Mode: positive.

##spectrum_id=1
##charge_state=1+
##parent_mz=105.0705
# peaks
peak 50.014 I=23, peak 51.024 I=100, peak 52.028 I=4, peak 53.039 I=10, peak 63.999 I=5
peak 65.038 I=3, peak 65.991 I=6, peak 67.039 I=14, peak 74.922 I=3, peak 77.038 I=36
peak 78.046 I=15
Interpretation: Composition C8H9+; not identified further. It comes off at 1.0 min.
Peaks: 51.024: C4H3+; 53.039: C4H5+; 77.038: C6H5+

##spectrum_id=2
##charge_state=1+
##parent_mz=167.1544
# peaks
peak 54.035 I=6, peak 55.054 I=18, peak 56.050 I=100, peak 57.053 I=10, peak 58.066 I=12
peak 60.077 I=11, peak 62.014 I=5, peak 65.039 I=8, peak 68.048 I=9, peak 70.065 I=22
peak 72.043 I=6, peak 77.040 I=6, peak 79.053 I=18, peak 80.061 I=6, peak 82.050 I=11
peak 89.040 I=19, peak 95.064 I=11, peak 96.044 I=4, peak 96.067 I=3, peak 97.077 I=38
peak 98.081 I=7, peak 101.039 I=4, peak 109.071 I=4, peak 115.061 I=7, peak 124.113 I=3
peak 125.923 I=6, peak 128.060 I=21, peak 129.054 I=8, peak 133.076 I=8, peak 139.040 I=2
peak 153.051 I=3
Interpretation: Composition C10H19N2+; not identified further. It comes off at 1.2 min.
Peaks: 54.035: C3H4N+; 55.054: C4H7+; 56.050: C3H6N+; 58.066: C3H8N+; 65.039: C5H5+; 70.065: C4H8N+; 77.040: C6H5+; 79.053: C6H7+; 97.077: C5H9N2+

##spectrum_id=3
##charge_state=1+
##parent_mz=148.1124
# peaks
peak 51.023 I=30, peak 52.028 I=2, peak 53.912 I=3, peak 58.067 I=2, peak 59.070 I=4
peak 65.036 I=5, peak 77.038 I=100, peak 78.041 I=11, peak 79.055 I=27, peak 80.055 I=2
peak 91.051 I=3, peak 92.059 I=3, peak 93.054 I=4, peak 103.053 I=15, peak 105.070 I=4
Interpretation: Composition C10H14N+; not identified further. It comes off at 1.3 min.
Peaks: 51.023: C4H3+; 77.038: C6H5+; 79.055: C6H7+; 103.053: C8H7+

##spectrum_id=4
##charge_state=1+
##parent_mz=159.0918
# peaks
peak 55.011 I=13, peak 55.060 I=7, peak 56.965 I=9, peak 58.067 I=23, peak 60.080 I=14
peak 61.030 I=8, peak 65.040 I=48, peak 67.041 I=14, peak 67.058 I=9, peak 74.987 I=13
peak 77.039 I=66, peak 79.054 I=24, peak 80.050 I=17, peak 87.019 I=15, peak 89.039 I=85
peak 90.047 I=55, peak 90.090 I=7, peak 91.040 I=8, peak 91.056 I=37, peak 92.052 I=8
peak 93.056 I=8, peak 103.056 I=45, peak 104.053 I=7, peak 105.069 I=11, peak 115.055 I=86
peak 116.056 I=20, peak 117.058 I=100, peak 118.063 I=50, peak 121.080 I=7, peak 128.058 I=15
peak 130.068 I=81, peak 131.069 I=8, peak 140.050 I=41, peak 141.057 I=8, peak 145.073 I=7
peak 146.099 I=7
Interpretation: Composition C10H11N2+; not identified further. It comes off at 1.0 min.
Peaks: 65.040: C5H5+; 77.039: C6H5+; 79.054: C6H7+; 80.050: C5H6N+; 89.039: C7H5+; 105.069: C8H9+; 115.055: C9H7+

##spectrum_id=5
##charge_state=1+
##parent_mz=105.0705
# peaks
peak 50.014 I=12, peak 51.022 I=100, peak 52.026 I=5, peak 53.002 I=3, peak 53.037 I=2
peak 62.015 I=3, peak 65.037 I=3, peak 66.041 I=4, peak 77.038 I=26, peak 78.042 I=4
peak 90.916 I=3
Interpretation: Composition C8H9+; not identified further. It comes off at 1.5 min.
Peaks: 51.022: C4H3+; 77.038: C6H5+

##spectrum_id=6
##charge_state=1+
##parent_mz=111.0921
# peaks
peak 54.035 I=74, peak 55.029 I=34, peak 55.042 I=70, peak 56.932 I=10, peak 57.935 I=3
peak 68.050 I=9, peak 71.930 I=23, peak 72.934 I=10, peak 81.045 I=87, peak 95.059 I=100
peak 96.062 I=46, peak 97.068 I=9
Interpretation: Composition C6H11N2+; not identified further. It comes off at 1.4 min.
Peaks: 54.035: C3H4N+; 55.029: C2H3N2+; 68.050: C4H6N+; 81.045: C4H5N2+; 95.059: C5H7N2+

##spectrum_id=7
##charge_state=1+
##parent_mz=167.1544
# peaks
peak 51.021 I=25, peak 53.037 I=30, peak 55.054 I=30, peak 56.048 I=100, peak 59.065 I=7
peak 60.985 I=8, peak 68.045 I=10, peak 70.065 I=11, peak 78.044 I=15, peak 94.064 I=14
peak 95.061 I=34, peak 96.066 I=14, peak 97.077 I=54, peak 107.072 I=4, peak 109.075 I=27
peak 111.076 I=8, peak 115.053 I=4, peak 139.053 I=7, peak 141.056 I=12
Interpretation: Composition C10H19N2+; not identified further. It comes off at 1.2 min.
Peaks: 55.054: C4H7+; 56.048: C3H6N+; 70.065: C4H8N+; 94.064: C6H8N+; 95.061: C5H7N2+; 97.077: C5H9N2+; 109.075: C6H9N2+

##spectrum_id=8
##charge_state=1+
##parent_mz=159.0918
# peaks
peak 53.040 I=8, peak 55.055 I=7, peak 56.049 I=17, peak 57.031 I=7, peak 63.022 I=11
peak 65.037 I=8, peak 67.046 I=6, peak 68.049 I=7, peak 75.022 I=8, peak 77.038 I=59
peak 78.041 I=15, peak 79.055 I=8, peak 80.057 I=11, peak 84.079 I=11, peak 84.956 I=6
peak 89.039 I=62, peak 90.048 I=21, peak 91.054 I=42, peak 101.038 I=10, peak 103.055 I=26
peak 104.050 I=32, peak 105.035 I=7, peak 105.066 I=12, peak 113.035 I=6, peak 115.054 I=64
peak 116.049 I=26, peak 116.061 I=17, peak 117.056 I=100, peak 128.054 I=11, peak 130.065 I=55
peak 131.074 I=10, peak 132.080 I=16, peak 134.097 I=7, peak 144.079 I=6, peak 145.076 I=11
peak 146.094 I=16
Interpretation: Likely formula C10H10N2 ([M+H]+, ion C10H11N2+). It comes off at 1.0 min.
Peaks: 53.040: C4H5+; 55.055: C4H7+; 56.049: C3H6N+; 63.022: C5H3+; 65.037: C5H5+; 68.049: C4H6N+; 77.038: C6H5+; 79.055: C6H7+; 89.039: C7H5+; 91.054: C7H7+; 101.038: C8H5+; 103.055: C8H7+; 104.050: C7H6N+; 115.054: C9H7+; 116.049: C8H6N+; 130.065: C9H8N+; 132.080: C9H10N+; 145.076: C9H9N2+

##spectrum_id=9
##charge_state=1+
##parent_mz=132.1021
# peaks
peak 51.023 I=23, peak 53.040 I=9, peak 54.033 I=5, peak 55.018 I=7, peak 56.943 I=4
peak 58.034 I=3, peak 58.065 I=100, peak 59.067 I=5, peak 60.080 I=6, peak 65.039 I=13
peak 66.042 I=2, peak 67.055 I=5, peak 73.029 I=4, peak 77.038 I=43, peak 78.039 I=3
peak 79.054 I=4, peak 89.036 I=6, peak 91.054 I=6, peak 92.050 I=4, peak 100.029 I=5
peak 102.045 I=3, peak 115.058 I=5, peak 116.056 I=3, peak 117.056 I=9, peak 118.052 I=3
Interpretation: Composition C6H14NO2+; not identified further. It comes off at 1.4 min.
Possible structures (probability): Alanine betaine, CC(C(=O)[O-])[N+](C)(C)C as [M+H]+ 31%; (2-methoxy-2-oxoethyl)-trimethylazanium, COC(=O)C[N+](C)(C)C as [M]+ 7%; Beta-alanine betaine, C[N+](C)(C)CCC(=O)[O-] as [M+H]+ 4%; (3-hydroxy-2-oxopropyl)-trimethylazanium, C[N+](C)(C)CC(=O)CO as [M]+ 4%; none of these 54%
Peaks: 51.023: C4H3+; 53.040: C4H5+; 54.033: C3H4N+; 55.018: C3H3O+; 58.065: C3H8N+; 60.080: C3H10N+; 65.039: C5H5+; 67.055: C5H7+

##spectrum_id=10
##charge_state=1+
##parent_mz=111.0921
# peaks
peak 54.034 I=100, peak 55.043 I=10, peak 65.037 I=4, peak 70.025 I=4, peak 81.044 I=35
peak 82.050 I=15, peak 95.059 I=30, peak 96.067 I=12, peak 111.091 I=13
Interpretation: Composition C6H11N2+; not identified further. It comes off at 1.5 min.
Peaks: 54.034: C3H4N+; 81.044: C4H5N2+; 111.091: C6H11N2+ (precursor)

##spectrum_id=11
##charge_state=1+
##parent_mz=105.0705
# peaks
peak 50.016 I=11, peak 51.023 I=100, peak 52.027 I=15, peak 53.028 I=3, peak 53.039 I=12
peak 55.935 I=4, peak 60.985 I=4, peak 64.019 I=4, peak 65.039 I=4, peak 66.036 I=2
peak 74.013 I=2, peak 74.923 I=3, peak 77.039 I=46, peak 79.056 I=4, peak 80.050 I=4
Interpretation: Composition C8H9+; not identified further. It comes off at 1.1 min.
Peaks: 51.023: C4H3+; 53.039: C4H5+; 77.039: C6H5+

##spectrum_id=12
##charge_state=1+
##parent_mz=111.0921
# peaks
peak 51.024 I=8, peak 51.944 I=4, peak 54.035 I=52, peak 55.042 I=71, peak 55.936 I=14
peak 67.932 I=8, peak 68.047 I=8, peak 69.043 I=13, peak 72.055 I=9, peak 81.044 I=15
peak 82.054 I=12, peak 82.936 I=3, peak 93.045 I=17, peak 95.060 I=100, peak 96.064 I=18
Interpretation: Composition C6H11N2+; not identified further. It comes off at 1.4 min.
Peaks: 51.024: C4H3+; 54.035: C3H4N+; 81.044: C4H5N2+; 95.060: C5H7N2+

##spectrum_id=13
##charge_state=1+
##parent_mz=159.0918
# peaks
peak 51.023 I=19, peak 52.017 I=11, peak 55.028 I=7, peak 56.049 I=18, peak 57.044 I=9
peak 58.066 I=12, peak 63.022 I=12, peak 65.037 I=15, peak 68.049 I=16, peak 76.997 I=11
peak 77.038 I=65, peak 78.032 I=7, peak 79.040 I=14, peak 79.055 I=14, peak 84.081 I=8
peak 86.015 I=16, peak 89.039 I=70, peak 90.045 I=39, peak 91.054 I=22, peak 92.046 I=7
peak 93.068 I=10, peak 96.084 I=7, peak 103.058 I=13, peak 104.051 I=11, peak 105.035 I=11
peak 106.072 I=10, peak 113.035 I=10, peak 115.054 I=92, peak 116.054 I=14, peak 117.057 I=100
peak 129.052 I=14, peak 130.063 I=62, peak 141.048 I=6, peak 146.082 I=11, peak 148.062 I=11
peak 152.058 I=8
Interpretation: Likely formula C10H10N2 ([M+H]+, ion C10H11N2+). It comes off at 1.1 min.
Peaks: 51.023: C4H3+; 55.028: C2H3N2+; 56.049: C3H6N+; 57.044: C2H5N2+; 63.022: C5H3+; 65.037: C5H5+; 68.049: C4H6N+; 77.038: C6H5+; 79.055: C6H7+; 89.039: C7H5+; 91.054: C7H7+; 104.051: C7H6N+; 115.054: C9H7+

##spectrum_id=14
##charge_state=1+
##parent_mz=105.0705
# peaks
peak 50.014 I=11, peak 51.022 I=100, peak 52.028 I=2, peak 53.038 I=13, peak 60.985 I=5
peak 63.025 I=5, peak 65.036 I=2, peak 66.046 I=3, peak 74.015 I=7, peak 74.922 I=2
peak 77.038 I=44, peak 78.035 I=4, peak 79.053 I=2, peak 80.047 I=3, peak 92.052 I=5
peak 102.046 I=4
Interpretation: Composition C8H9+; not identified further. It comes off at 1.1 min.
Peaks: 51.022: C4H3+; 53.038: C4H5+; 77.038: C6H5+

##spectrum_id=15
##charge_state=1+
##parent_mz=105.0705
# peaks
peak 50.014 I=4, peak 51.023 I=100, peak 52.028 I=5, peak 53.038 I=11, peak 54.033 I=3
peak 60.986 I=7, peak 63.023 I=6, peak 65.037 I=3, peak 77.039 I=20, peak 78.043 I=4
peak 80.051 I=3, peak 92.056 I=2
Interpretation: Composition C8H9+; not identified further. It comes off at 1.4 min.
Peaks: 51.023: C4H3+; 53.038: C4H5+; 63.023: C5H3+; 77.039: C6H5+

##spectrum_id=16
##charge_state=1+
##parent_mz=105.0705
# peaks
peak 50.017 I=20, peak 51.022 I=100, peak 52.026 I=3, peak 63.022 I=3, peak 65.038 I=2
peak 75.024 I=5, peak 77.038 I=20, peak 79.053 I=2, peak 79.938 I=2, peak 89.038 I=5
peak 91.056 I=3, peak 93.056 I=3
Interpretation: Composition C8H9+; not identified further. It comes off at 1.4 min.
Peaks: 51.022: C4H3+; 77.038: C6H5+; 89.038: C7H5+

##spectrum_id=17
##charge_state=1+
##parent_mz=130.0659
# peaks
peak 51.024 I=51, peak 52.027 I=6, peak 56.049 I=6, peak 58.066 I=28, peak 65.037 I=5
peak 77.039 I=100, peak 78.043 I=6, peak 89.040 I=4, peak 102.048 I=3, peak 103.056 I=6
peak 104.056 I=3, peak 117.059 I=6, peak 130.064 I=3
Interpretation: Composition C9H8N+; not identified further. It comes off at 1.2 min.
Peaks: 51.024: C4H3+; 65.037: C5H5+; 77.039: C6H5+; 103.056: C8H7+; 130.064: C9H8N+ (precursor)

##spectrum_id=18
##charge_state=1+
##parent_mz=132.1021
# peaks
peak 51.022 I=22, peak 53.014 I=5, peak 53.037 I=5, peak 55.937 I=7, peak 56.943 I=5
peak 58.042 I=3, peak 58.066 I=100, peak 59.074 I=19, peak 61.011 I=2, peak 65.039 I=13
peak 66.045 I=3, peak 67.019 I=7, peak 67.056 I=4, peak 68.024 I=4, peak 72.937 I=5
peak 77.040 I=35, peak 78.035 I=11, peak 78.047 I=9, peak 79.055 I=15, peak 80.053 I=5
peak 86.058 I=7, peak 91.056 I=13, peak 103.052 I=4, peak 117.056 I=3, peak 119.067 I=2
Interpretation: Composition C6H14NO2+; not identified further. It comes off at 1.3 min.
Possible structures (probability): Alanine betaine, CC(C(=O)[O-])[N+](C)(C)C as [M+H]+ 31%; (2-methoxy-2-oxoethyl)-trimethylazanium, COC(=O)C[N+](C)(C)C as [M]+ 7%; Beta-alanine betaine, C[N+](C)(C)CCC(=O)[O-] as [M+H]+ 4%; (3-hydroxy-2-oxopropyl)-trimethylazanium, C[N+](C)(C)CC(=O)CO as [M]+ 4%; none of these 54%
Peaks: 51.022: C4H3+; 58.066: C3H8N+; 65.039: C5H5+; 67.019: C4H3O+; 79.055: C6H7+

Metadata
Source given for the study: Marine sponges, algae and tunicates
Study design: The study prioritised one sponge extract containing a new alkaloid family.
Material: marine sponge n-BuOH extract
Method: UPLC-QTOF MS/MS, Agilent 6545
Extract: n-BuOH partition of EtOH extract
Data set: Marine Specimens Lab
